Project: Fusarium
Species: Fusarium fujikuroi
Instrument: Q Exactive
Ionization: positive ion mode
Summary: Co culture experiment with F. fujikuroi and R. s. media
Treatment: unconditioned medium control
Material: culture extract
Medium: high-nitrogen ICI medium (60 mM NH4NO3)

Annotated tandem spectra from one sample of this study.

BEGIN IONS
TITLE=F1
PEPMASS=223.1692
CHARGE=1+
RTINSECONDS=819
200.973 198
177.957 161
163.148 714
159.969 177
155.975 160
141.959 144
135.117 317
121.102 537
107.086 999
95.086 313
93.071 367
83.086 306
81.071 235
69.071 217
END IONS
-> The ion is C14H23O2+.
Candidates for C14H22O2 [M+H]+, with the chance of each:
COC(=O)C1CCCC2C1=CCCC2(C)C: 7%
COC(=O)C1CC2(C(C)C)C=CC1(C)CC2: 6%
COC(=O)C1CCC2C(=CCCC2(C)C)C1: 4%
none of these: 83%
Fragment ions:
69.071 = C5H9+
81.071 = C6H9+
83.086 = C6H11+
93.071 = C7H9+
95.086 = C7H11+
107.086 = C8H11+
121.102 = C9H13+
135.117 = C10H15+ loss of C4H8O2
163.148 = C12H19+ loss of C2H4O2

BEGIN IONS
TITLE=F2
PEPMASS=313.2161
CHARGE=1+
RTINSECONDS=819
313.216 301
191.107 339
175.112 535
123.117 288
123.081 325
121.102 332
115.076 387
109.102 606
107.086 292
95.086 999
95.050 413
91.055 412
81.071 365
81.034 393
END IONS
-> The ion is C21H29O2+.
Candidates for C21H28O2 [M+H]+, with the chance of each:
Avarone, CC1=CCCC2C1(C)CCC(C)C2(C)CC1=CC(=O)C=CC1=O: 19%
none of these: 81%
Fragment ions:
81.034 = C5H5O+
81.071 = C6H9+
91.055 = C7H7+
95.050 = C6H7O+
95.086 = C7H11+
107.086 = C8H11+
109.102 = C8H13+
115.076 = C6H11O2+
121.102 = C9H13+
123.081 = C8H11O+
123.117 = C9H15+
175.112 = C12H15O+
191.107 = C12H15O2+
313.216 = C21H29O2+ (precursor)

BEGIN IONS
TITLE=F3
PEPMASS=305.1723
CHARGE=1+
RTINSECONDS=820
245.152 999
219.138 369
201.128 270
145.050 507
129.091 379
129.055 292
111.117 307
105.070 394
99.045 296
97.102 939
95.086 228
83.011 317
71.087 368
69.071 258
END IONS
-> C16H26NaO4+; most likely C16H26O4 as [M+Na]+. No structure assigned. Another ion of the same compound would help confirm this.
Fragment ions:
69.071 = C5H9+
71.087 = C5H11+
83.011 = C2H4NaO2+
95.086 = C7H11+
97.102 = C7H13+
99.045 = C5H7O2+
105.070 = C8H9+
111.117 = C8H15+
129.055 = C6H9O3+
129.091 = C7H13O2+
145.050 = C6H9O4+
201.128 = C14H17O+
219.138 = C14H19O2+ loss of C2H7NaO2
245.152 = C14H22NaO2+ loss of C2H4O2

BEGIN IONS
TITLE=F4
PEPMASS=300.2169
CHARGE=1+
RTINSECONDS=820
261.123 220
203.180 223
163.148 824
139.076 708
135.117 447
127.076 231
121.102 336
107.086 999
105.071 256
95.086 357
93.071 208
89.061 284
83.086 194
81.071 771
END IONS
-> C16H30NO4+; most likely C16H26O4 as [M+NH4]+. No structure assigned.
Fragment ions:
81.071 = C6H9+
83.086 = C6H11+
93.071 = C7H9+
95.086 = C7H11+
105.071 = C8H9+
107.086 = C8H11+
121.102 = C9H13+
127.076 = C7H11O2+
135.117 = C10H15+
139.076 = C8H11O2+
163.148 = C12H19+
203.180 = C15H23+ loss of CH7NO4

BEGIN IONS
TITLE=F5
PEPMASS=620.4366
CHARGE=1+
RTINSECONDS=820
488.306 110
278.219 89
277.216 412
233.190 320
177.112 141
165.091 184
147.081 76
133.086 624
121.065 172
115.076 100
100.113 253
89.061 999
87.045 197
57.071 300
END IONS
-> The ion is C32H62NO10+.
Fragment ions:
57.071 = C4H9+
87.045 = C4H7O2+
89.061 = C4H9O2+
115.076 = C6H11O2+
121.065 = C8H9O+
133.086 = C6H13O3+
147.081 = C10H11O+
165.091 = C10H13O2+
177.112 = C8H17O4+
233.190 = C16H25O+
277.216 = C18H29O2+

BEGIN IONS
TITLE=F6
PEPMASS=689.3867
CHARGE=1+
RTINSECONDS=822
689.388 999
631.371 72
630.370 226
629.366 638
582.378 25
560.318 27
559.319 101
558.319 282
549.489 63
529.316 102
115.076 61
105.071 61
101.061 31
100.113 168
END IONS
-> The ion is C36H58NaO11+. Likely class: Steroids and steroid derivatives.
Fragment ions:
101.061 = C5H9O2+
105.071 = C8H9+
115.076 = C6H11O2+
558.319 = C30H47NaO8+•
629.366 = C34H54NaO9+ loss of C2H4O2
689.388 = C36H58NaO11+ (precursor)

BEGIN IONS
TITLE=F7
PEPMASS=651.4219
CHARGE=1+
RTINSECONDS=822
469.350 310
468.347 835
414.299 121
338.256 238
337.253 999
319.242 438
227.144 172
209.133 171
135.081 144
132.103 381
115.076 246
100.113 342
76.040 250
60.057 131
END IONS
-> The ion is C35H59N2O9+.
Fragment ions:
76.040 = C2H6NO2+
100.113 = C6H14N+
115.076 = C6H11O2+
132.103 = C6H14NO2+
135.081 = C9H11O+
209.133 = C16H17+
227.144 = C16H19O+
319.242 = C24H31+
337.253 = C24H33O+
468.347 = C30H46NO3+

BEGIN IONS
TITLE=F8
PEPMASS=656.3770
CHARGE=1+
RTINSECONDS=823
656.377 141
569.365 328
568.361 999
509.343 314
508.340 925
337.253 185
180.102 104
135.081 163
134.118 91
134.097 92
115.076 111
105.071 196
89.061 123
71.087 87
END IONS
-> The ion is C35H55NNaO9+. Likely class: Steroids and steroid derivatives. Another ion of the same compound would help confirm this.
Fragment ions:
71.087 = C5H11+
105.071 = C8H9+
115.076 = C6H11O2+
134.097 = C9H12N+
134.118 = C6H16NO2+
135.081 = C9H11O+
180.102 = C10H14NO2+
508.340 = C30H47NNaO4+
568.361 = C32H51NNaO6+ loss of C3H4O3
656.377 = C35H55NNaO9+ (precursor)

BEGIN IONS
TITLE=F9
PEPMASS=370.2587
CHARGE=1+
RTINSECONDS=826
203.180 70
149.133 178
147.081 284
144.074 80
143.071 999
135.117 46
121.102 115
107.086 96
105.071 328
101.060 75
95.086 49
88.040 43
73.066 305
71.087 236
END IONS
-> The ion is C20H36NO5+.
Fragment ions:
71.087 = C5H11+
73.066 = C4H9O+
95.086 = C7H11+
101.060 = C5H9O2+
105.071 = C8H9+
107.086 = C8H11+
121.102 = C9H13+
135.117 = C10H15+
147.081 = C10H11O+
149.133 = C11H17+
203.180 = C15H23+

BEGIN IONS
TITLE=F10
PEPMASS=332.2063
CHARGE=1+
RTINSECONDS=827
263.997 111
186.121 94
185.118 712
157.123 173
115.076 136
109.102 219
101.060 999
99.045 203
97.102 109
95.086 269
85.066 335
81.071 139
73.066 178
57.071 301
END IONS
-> C16H30NO6+; most likely C16H26O6 as [M+NH4]+. No structure assigned.
Fragment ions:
57.071 = C4H9+
73.066 = C4H9O+
81.071 = C6H9+
85.066 = C5H9O+
95.086 = C7H11+
97.102 = C7H13+
99.045 = C5H7O2+
101.060 = C5H9O2+
109.102 = C8H13+
115.076 = C6H11O2+
157.123 = C9H17O2+
185.118 = C10H17O3+

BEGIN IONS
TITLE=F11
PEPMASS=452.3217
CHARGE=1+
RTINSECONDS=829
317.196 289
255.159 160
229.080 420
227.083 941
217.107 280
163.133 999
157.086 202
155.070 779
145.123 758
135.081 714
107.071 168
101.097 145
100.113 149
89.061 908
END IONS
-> The ion is C22H46NO8+.
Fragment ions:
89.061 = C4H9O2+
101.097 = C6H13O+
107.071 = C4H11O3+
135.081 = C9H11O+
145.123 = C8H17O2+
155.070 = C8H11O3+
157.086 = C8H13O3+
163.133 = C8H19O3+
217.107 = C10H17O5+

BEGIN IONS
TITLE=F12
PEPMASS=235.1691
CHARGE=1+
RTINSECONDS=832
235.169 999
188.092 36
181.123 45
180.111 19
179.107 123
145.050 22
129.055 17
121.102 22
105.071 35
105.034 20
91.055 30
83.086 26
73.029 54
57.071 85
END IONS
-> C15H23O2+; most likely C15H22O2 as [M+H]+. No structure assigned.
Candidates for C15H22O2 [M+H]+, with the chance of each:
3,5-Ditert-butyl-4-hydroxybenzaldehyde, CC(C)(C)c1cc(C=O)cc(C(C)(C)C)c1O: 29%
none of these: 71%
Fragment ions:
57.071 = C4H9+
73.029 = C3H5O2+
83.086 = C6H11+
91.055 = C7H7+
105.034 = C7H5O+
105.071 = C8H9+
121.102 = C9H13+
179.107 = C11H15O2+ loss of C4H8
181.123 = C11H17O2+ loss of C4H6
235.169 = C15H23O2+ (precursor)
